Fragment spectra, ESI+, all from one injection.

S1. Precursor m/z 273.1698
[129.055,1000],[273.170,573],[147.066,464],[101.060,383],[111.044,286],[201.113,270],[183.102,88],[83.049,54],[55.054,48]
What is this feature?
Composition C14H25O5+; not identified further. Confidence 0.98. Retention 8.9 min.
Annotated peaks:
55.054 C4H7+
83.049 C5H7O+
101.060 C5H9O2+
111.044 C6H7O2+
129.055 C6H9O3+
147.066 C6H11O4+
183.102 C10H15O3+ loss of C4H10O2
201.113 C10H17O4+ loss of C4H8O
273.170 C14H25O5+ (precursor)

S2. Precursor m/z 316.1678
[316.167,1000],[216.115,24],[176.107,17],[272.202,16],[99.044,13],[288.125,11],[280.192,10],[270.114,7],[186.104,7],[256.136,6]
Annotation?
No confident match or formula. Retention 4.2 min.

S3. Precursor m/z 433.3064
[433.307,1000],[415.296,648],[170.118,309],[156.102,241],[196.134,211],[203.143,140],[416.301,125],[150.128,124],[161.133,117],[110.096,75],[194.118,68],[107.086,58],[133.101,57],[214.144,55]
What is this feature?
Composition C25H41N2O4+; not identified further. Confidence 0.99. Retention 7.7 min.
Annotated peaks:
107.086 C8H11+
110.096 C7H12N+
133.101 C10H13+
150.128 C10H16N+
156.102 C8H14NO2+
161.133 C12H17+
170.118 C9H16NO2+
194.118 C11H16NO2+
196.134 C11H18NO2+
203.143 C14H19O+
214.144 C11H20NO3+
415.296 C25H39N2O3+ loss of H2O
433.307 C25H41N2O4+ (precursor)

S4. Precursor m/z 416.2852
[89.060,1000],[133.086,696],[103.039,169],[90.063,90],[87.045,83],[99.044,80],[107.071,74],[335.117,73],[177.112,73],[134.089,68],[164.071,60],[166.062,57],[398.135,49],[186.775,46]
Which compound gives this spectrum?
Ion C18H42NO9+, likely [M+NH4]+ of C18H38O9; structure open. Confidence 0.92. Retention 4.5 min.
Annotated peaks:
87.045 C4H7O2+
89.060 C4H9O2+
99.044 C5H7O2+
103.039 C4H7O3+
107.071 C4H11O3+
133.086 C6H13O3+
164.071 C9H10NO2+
177.112 C8H17O4+

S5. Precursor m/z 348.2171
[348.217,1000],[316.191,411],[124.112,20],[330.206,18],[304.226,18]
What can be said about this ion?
Ion C20H30NO4+, likely [M+H]+ of C20H29NO4; structure open. Confidence 0.86. Retention 6.6 min.
Annotated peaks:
124.112 C8H14N+
304.226 C19H30NO2+ loss of CO2
316.191 C19H26NO3+ loss of CH4O
330.206 C20H28NO3+ loss of H2O
348.217 C20H30NO4+ (precursor)

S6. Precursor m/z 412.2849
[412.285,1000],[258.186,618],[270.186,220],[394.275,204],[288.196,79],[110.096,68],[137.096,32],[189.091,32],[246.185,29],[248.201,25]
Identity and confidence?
Composition C26H38NO3+; not identified further. Confidence 1.00. Retention 9.2 min.
Annotated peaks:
110.096 C7H12N+
137.096 C9H13O+
189.091 C12H13O2+
246.185 C16H24NO+
248.201 C16H26NO+
258.186 C17H24NO+
270.186 C18H24NO+
288.196 C18H26NO2+
394.275 C26H36NO2+ loss of H2O
412.285 C26H38NO3+ (precursor)

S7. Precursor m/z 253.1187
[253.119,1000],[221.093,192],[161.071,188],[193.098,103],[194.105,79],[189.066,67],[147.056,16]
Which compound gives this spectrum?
Ion C12H17N2O4+, likely [M+H]+ of C12H16N2O4; structure open. Confidence 0.97. Retention 8.3 min.
Structure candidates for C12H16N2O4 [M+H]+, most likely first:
methyl 3-[5-(3-methoxy-3-oxopropyl)pyrazin-2-yl]propanoate, COC(=O)CCc1cnc(CCC(=O)OC)cn1: 11%
none of these: 89%
Annotated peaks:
147.056 C8H7N2O+
161.071 C9H9N2O+ loss of C3H8O3
189.066 C10H9N2O2+ loss of C2H8O2
193.098 C10H13N2O2+ loss of C2H4O2
194.105 C10H14N2O2+•
221.093 C11H13N2O3+ loss of CH4O
253.119 C12H17N2O4+ (precursor)

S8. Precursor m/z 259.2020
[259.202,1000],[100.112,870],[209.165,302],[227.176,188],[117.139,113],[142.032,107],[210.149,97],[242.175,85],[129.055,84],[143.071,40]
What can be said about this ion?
Ion C13H27N2O3+, likely [M+H]+ of C13H26N2O3; structure open. Likely class: Fatty Acyls. Confidence 0.96. Retention 3.2 min.
Structure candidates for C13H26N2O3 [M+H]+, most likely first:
methyl 6-(6-aminohexylamino)-6-oxohexanoate, COC(=O)CCCCC(=O)NCCCCCCN: 45%
7-(6-aminohexylamino)-7-oxoheptanoic acid, NCCCCCCNC(=O)CCCCCC(=O)O: 18%
none of these: 37%
Annotated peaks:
100.112 C6H14N+
117.139 C6H17N2+
129.055 C6H9O3+
143.071 C7H11O3+
209.165 C12H21N2O+ loss of CH6O2
210.149 C12H20NO2+ loss of CH7NO
227.176 C12H23N2O2+ loss of CH4O
242.175 C13H24NO3+ loss of NH3
259.202 C13H27N2O3+ (precursor)

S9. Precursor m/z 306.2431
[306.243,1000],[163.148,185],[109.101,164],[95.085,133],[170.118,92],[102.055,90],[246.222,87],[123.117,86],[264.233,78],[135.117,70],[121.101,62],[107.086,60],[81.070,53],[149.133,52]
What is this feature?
Composition C19H32NO2+; not identified further. Confidence 0.99. Retention 8.4 min.
Annotated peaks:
81.070 C6H9+
95.085 C7H11+
102.055 C4H8NO2+
107.086 C8H11+
109.101 C8H13+
121.101 C9H13+
123.117 C9H15+
135.117 C10H15+
149.133 C11H17+
163.148 C12H19+
170.118 C9H16NO2+
246.222 C17H28N+ loss of C2H4O2
264.233 C17H30NO+ loss of C2H2O
306.243 C19H32NO2+ (precursor)

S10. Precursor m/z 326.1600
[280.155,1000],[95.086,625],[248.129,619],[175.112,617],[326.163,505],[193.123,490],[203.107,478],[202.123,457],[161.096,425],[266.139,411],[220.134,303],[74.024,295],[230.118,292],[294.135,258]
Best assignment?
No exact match. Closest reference: 3-Pyrrolidineacetic acid, 2-carboxy-4-[(1Z,3E,5R)-5-carboxy-1-methyl-1,3-hexadien-1-yl]-, (2S,3S,4S)-, CC(=CC=CC(C)C(=O)O)C1CNC(C(=O)O)C1CC(=O)O ([M+H]+ 312.1442), shifted by +14.0157 (+CH2). 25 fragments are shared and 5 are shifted. Formula C16H23NO6, [M+H]+. Treat the relationship as a lead only. Retention 6.1 min.
Annotated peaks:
95.086 C7H11+
161.096 C11H13O+
175.112 C12H15O+
193.123 C12H17O2+
202.123 C13H16NO+
203.107 C13H15O2+
220.134 C13H18NO2+
230.118 C14H16NO2+ loss of C2H8O4
248.129 C14H18NO3+ loss of C2H6O3
266.139 C14H20NO4+ loss of C2H4O2
280.155 C15H22NO4+ loss of CH2O2
294.135 C15H20NO5+ loss of CH4O
326.163 C16H24NO6+ (precursor)

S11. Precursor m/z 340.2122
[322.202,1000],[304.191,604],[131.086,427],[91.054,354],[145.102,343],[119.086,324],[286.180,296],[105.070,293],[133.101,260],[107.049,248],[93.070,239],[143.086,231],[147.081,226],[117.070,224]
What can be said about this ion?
Composition C18H30NO5+; not identified further. Confidence 1.00. Retention 9.8 min.
Annotated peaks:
91.054 C7H7+
93.070 C7H9+
105.070 C8H9+
107.049 C7H7O+
117.070 C9H9+
119.086 C9H11+
131.086 C10H11+
133.101 C10H13+
143.086 C11H11+
145.102 C11H13+
147.081 C10H11O+
286.180 C18H24NO2+ loss of 3 H2O
304.191 C18H26NO3+ loss of 2 H2O
322.202 C18H28NO4+ loss of H2O

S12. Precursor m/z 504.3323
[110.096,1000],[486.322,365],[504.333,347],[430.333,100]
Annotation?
Composition C29H46NO6+; not identified further. Confidence 0.99. Retention 9.7 min.
Annotated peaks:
110.096 C7H12N+
430.333 C27H44NO3+ loss of C2H2O3
486.322 C29H44NO5+ loss of H2O
504.333 C29H46NO6+ (precursor)

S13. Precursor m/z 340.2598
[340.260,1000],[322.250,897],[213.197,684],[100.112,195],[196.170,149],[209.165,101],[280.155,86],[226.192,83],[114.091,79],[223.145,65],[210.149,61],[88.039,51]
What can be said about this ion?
Ion C18H34N3O3+, likely [M+H]+ of C18H33N3O3; structure open. Confidence 0.83. Retention 5.7 min.
Structure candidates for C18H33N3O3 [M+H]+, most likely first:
O=C1CCCCCNC(=O)CCCCC(=O)NCCCCCCN1 (in silico): 15%
O=C1CCCCCNC(=O)CCCCCNC(=O)CCCCCN1: 8%
none of these: 77%
Annotated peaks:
88.039 C3H6NO2+
100.112 C6H14N+
114.091 C6H12NO+
196.170 C12H22NO+
209.165 C12H21N2O+
210.149 C12H20NO2+
213.197 C12H25N2O+
223.145 C12H19N2O2+
226.192 C12H24N3O+
322.250 C18H32N3O2+ loss of H2O
340.260 C18H34N3O3+ (precursor)

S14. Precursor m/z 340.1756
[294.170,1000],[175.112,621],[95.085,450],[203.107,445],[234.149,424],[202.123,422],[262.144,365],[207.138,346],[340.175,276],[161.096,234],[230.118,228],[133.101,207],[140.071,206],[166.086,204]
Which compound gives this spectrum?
Ion C17H26NO6+, likely [M+H]+ of C17H25NO6; structure open. Likely class: Carboxylic acids and derivatives. Confidence 0.98. Retention 7.6 min.
Annotated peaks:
95.085 C7H11+
133.101 C10H13+
140.071 C7H10NO2+
161.096 C11H13O+
166.086 C9H12NO2+
175.112 C12H15O+
202.123 C13H16NO+
203.107 C13H15O2+
207.138 C13H19O2+
230.118 C14H16NO2+
234.149 C14H20NO2+
262.144 C15H20NO3+ loss of C2H6O3
294.170 C16H24NO4+ loss of CH2O2
340.175 C17H26NO6+ (precursor)

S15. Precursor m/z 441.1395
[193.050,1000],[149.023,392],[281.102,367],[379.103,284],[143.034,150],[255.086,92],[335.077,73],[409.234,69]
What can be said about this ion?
Composition C20H25O11+; not identified further. Confidence 0.97. Retention 10.1 min.
Annotated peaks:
143.034 C6H7O4+
149.023 C8H5O3+
193.050 C10H9O4+
255.086 C12H15O6+
281.102 C14H17O6+
335.077 C16H15O8+
379.103 C18H19O9+ loss of C2H6O2

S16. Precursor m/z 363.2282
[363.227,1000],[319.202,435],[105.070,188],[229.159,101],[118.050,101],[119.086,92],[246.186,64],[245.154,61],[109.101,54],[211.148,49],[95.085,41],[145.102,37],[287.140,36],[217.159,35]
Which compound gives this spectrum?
Best ion formula, uncertain: C20H31N2O4+. Confidence 0.79. Retention 4.9 min.
Annotated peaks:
95.085 C7H11+
105.070 C8H9+
109.101 C8H13+
118.050 C4H8NO3+
119.086 C9H11+
145.102 C11H13+
211.148 C16H19+
217.159 C15H21O+
229.159 C16H21O+
245.154 C16H21O2+
246.186 C16H24NO+
319.202 C18H27N2O3+ loss of C2H4O
363.227 C20H31N2O4+ (precursor)

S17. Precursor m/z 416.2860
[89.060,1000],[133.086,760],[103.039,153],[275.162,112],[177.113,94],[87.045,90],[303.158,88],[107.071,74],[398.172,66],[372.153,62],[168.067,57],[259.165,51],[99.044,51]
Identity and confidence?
Ion C18H42NO9+, likely [M+NH4]+ of C18H38O9; structure open. Confidence 0.90. Retention 4.1 min.
Annotated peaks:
87.045 C4H7O2+
89.060 C4H9O2+
99.044 C5H7O2+
103.039 C4H7O3+
107.071 C4H11O3+
133.086 C6H13O3+
177.113 C8H17O4+

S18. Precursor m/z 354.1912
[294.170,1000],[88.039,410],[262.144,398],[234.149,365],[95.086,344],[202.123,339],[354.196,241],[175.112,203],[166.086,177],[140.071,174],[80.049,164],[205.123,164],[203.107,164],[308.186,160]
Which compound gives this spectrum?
Composition C18H28NO6+; not identified further. Confidence 0.99. Retention 7.4 min.
Annotated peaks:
80.049 C5H6N+
88.039 C3H6NO2+
95.086 C7H11+
140.071 C7H10NO2+
166.086 C9H12NO2+
175.112 C12H15O+
202.123 C13H16NO+
203.107 C13H15O2+
205.123 C13H17O2+
234.149 C14H20NO2+
262.144 C15H20NO3+ loss of C3H8O3
294.170 C16H24NO4+ loss of C2H4O2
308.186 C17H26NO4+ loss of CH2O2

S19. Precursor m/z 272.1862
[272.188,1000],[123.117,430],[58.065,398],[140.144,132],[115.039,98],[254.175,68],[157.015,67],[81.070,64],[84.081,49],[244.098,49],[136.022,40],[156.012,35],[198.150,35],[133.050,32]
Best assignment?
No annotation. Retention 3.7 min.

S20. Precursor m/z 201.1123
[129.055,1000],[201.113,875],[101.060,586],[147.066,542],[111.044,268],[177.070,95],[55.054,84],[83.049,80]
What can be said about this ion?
Composition C10H17O4+; not identified further. Confidence 1.00. Retention 8.8 min.
Annotated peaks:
55.054 C4H7+
83.049 C5H7O+
101.060 C5H9O2+
111.044 C6H7O2+ loss of C4H10O2
129.055 C6H9O3+ loss of C4H8O
147.066 C6H11O4+ loss of C4H6
201.113 C10H17O4+ (precursor)

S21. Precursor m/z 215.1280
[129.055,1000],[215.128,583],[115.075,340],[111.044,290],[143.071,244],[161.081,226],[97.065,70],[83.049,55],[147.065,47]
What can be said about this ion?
Composition C11H19O4+; not identified further. Confidence 0.99. Retention 8.5 min.
Annotated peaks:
83.049 C5H7O+
97.065 C6H9O+
111.044 C6H7O2+
115.075 C6H11O2+
129.055 C6H9O3+ loss of C5H10O
143.071 C7H11O3+ loss of C4H8O
147.065 C6H11O4+ loss of C5H8
161.081 C7H13O4+ loss of C4H6
215.128 C11H19O4+ (precursor)

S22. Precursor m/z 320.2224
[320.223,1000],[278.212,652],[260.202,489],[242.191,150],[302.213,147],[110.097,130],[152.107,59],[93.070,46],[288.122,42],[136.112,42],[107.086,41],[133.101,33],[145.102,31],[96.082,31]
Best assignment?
Composition C19H30NO3+; not identified further. Confidence 1.00. Retention 5.8 min.
Annotated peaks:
93.070 C7H9+
107.086 C8H11+
110.097 C7H12N+
133.101 C10H13+
136.112 C9H14N+
145.102 C11H13+
152.107 C9H14NO+
242.191 C17H24N+ loss of C2H6O3
260.202 C17H26NO+ loss of C2H4O2
278.212 C17H28NO2+ loss of C2H2O
302.213 C19H28NO2+ loss of H2O
320.223 C19H30NO3+ (precursor)

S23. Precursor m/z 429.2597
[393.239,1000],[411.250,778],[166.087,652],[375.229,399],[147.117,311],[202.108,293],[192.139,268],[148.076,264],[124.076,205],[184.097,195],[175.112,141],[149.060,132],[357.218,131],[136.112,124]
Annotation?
Ion C21H37N2O7+, likely [M+H]+ of C21H36N2O7; structure open. Confidence 0.96. Retention 6.0 min.
Annotated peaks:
124.076 C7H10NO+
136.112 C9H14N+
147.117 C11H15+
148.076 C9H10NO+
149.060 C9H9O2+
166.087 C9H12NO2+
175.112 C12H15O+
184.097 C9H14NO3+
192.139 C12H18NO+
202.108 C9H16NO4+
357.218 C21H29N2O3+ loss of H8O4
375.229 C21H31N2O4+ loss of 3 H2O
393.239 C21H33N2O5+ loss of 2 H2O
411.250 C21H35N2O6+ loss of H2O

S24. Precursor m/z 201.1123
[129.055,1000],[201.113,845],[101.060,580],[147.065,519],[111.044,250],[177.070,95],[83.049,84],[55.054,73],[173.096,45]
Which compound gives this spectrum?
Composition C10H17O4+; not identified further. Confidence 1.00. Retention 6.3 min.
Annotated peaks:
55.054 C4H7+
83.049 C5H7O+
101.060 C5H9O2+
111.044 C6H7O2+ loss of C4H10O2
129.055 C6H9O3+ loss of C4H8O
147.065 C6H11O4+ loss of C4H6
201.113 C10H17O4+ (precursor)

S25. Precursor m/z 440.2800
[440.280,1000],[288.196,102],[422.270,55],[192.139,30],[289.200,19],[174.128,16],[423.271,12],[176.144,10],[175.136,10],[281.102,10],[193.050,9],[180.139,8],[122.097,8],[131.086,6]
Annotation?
Composition C27H38NO4+; not identified further. Confidence 0.93. Retention 9.6 min.
Annotated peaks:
122.097 C8H12N+
131.086 C10H11+
174.128 C12H16N+
176.144 C12H18N+
180.139 C11H18NO+
192.139 C12H18NO+
193.050 C10H9O4+
288.196 C18H26NO2+
422.270 C27H36NO3+ loss of H2O
440.280 C27H38NO4+ (precursor)

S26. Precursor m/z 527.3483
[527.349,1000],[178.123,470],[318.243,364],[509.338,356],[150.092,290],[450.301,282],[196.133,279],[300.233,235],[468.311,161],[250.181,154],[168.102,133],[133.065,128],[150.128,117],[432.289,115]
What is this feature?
Composition C31H47N2O5+; not identified further. Confidence 0.98. Retention 10.2 min.
Annotated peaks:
133.065 C9H9O+
150.092 C9H12NO+
150.128 C10H16N+
168.102 C9H14NO2+
178.123 C11H16NO+
196.133 C11H18NO2+
250.181 C15H24NO2+
300.233 C20H30NO+
318.243 C20H32NO2+
432.289 C29H38NO2+ loss of C2H9NO3
450.301 C29H40NO3+ loss of C2H7NO2
468.311 C29H42NO4+ loss of C2H5NO
509.338 C31H45N2O4+ loss of H2O
527.349 C31H47N2O5+ (precursor)

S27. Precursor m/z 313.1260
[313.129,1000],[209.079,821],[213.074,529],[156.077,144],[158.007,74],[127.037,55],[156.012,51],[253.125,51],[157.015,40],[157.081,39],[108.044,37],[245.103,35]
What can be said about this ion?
Not annotated. Retention 9.0 min.

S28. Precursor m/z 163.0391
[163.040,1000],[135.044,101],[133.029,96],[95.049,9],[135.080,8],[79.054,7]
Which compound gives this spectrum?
Composition C9H7O3+; not identified further. Confidence 1.00. Retention 9.8 min.
Annotated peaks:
79.054 C6H7+ loss of C3O3
133.029 C8H5O2+ loss of CH2O
135.044 C8H7O2+ loss of CO
163.040 C9H7O3+ (precursor)

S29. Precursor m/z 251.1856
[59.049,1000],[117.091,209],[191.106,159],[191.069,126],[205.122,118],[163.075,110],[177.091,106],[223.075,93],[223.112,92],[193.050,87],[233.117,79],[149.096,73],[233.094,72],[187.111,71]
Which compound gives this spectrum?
Ion C12H27O5+, likely [M+H]+ of C12H26O5; structure open. Likely class: Organooxygen compounds. Confidence 0.92. Retention 6.4 min.
Structure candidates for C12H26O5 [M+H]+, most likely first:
Tetrapropylene glycol, CC(O)COC(C)COC(C)COC(C)CO: 48%
CC(O)COC(C)COCC(C)OCC(C)O: 4%
none of these: 48%
Annotated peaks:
59.049 C3H7O+
117.091 C6H13O2+
149.096 C10H13O+

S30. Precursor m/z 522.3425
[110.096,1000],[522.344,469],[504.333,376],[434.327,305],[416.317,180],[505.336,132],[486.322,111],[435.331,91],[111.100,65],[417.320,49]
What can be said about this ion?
Best ion formula, uncertain: C29H48NO7+. Confidence 0.70. Retention 9.7 min.
Annotated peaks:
110.096 C7H12N+
416.317 C26H42NO3+
434.327 C26H44NO4+ loss of C3H4O3
486.322 C29H44NO5+ loss of 2 H2O
504.333 C29H46NO6+ loss of H2O
522.344 C29H48NO7+ (precursor)

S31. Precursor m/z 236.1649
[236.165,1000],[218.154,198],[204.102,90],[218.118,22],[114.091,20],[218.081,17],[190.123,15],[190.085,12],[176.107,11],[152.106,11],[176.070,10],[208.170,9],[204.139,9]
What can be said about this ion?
Composition C14H22NO2+; not identified further. Confidence 1.00. Retention 4.4 min.
Annotated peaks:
114.091 C6H12NO+
152.106 C9H14NO+ loss of C5H8O
176.107 C11H14NO+ loss of C3H8O
190.123 C12H16NO+ loss of C2H6O
204.139 C13H18NO+ loss of CH4O
208.170 C13H22NO+ loss of CO
218.154 C14H20NO+ loss of H2O
236.165 C14H22NO2+ (precursor)

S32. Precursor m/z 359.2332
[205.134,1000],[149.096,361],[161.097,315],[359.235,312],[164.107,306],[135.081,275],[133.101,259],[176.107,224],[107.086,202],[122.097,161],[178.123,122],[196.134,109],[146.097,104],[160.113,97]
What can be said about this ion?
Composition C21H31N2O3+; not identified further. Confidence 0.93. Retention 7.3 min.
Annotated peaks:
107.086 C8H11+
122.097 C8H12N+
133.101 C10H13+
135.081 C9H11O+
146.097 C10H12N+
149.096 C10H13O+
160.113 C11H14N+
161.097 C11H13O+
164.107 C10H14NO+
176.107 C11H14NO+
178.123 C11H16NO+
196.134 C11H18NO2+
205.134 C12H17N2O+
359.235 C21H31N2O3+ (precursor)

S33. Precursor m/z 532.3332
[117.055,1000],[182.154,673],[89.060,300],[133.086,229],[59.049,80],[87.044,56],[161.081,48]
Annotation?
Composition C23H50NO12+; not identified further. Likely class: Carboxylic acids and derivatives. Confidence 0.97. Retention 7.4 min.
Annotated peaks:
59.049 C3H7O+
87.044 C4H7O2+
89.060 C4H9O2+
117.055 C5H9O3+
133.086 C6H13O3+
161.081 C7H13O4+
182.154 C11H20NO+

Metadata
Source given for the study: environmental samples
MS platform: Q Exactive
Preparation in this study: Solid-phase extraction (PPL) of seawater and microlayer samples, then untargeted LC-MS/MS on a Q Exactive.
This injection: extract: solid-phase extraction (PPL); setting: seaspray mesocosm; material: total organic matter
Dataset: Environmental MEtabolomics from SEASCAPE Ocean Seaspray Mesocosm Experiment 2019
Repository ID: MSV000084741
